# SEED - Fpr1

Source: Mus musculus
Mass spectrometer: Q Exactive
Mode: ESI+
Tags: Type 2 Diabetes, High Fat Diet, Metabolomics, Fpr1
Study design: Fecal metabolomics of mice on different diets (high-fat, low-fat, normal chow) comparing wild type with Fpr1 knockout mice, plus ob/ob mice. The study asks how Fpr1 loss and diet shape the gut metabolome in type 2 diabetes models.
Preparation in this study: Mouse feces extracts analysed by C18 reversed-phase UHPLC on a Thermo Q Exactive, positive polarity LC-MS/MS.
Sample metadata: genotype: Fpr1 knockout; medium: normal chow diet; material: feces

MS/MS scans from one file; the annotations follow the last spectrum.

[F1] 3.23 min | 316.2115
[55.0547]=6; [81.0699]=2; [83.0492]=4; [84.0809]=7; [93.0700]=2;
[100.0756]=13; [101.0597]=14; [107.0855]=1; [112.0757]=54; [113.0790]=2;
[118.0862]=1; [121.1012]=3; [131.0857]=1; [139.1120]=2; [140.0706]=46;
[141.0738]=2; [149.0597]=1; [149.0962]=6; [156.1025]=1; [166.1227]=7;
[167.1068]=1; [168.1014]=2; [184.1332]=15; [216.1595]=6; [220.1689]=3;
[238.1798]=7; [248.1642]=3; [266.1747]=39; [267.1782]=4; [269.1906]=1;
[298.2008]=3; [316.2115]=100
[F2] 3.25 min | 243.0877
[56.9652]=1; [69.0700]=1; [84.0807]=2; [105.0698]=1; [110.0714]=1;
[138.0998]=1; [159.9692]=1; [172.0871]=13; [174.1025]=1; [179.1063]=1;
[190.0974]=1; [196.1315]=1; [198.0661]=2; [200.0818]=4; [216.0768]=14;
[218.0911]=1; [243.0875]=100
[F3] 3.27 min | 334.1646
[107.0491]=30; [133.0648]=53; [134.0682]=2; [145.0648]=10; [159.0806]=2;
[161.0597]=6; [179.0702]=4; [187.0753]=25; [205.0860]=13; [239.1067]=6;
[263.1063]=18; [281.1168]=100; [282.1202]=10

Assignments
F1 (316.2115): Ion C16H30NO5+, likely [M+H]+ of C16H29NO5; structure open.
Peaks: m/z 316.2115 C16H30NO5+ precursor; m/z 298.2008 C16H28NO4+ (loss of H2O); m/z 266.1747 C15H24NO3+ (loss of CH6O2); m/z 248.1642 C15H22NO2+ (loss of CH8O3); m/z 238.1798 C14H24NO2+ (loss of C2H6O3); m/z 220.1689 C14H22NO+ (loss of C2H8O4); m/z 216.1595 C11H22NO3+; m/z 184.1332 C10H18NO2+; m/z 166.1227 C10H16NO+; m/z 149.0962 C10H13O+; m/z 140.0706 C7H10NO2+; m/z 121.1012 C9H13+; m/z 112.0757 C6H10NO+; m/z 101.0597 C5H9O2+; m/z 100.0756 C5H10NO+; m/z 84.0809 C5H10N+; m/z 83.0492 C5H7O+; m/z 81.0699 C6H9+; m/z 55.0547 C4H7+
F2 (243.0877): Neutral formula C12H10N4O2 ([M+H]+); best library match lumichrome, SMILES Cc1cc2nc3nc(O)nc(O)c3nc2cc1C.
Peaks: m/z 243.0875 C12H11N4O2+ precursor; m/z 216.0768 C11H10N3O2+ (loss of HCN); m/z 200.0818 C11H10N3O+ (loss of HNCO); m/z 198.0661 C11H8N3O+ (loss of CH3NO); m/z 172.0871 C10H10N3+ (loss of C2HNO2)
F3 (334.1646): Ion C18H24NO5+, likely [M+NH4]+ of C18H20O5; structure open.
Peaks: m/z 281.1168 C18H17O3+ (loss of 2 H2O + NH3); m/z 263.1063 C18H15O2+ (loss of H9NO3); m/z 239.1067 C16H15O2+ (loss of C2H9NO3); m/z 205.0860 C12H13O3+; m/z 187.0753 C12H11O2+; m/z 161.0597 C10H9O2+; m/z 145.0648 C10H9O+; m/z 133.0648 C9H9O+; m/z 107.0491 C7H7O+
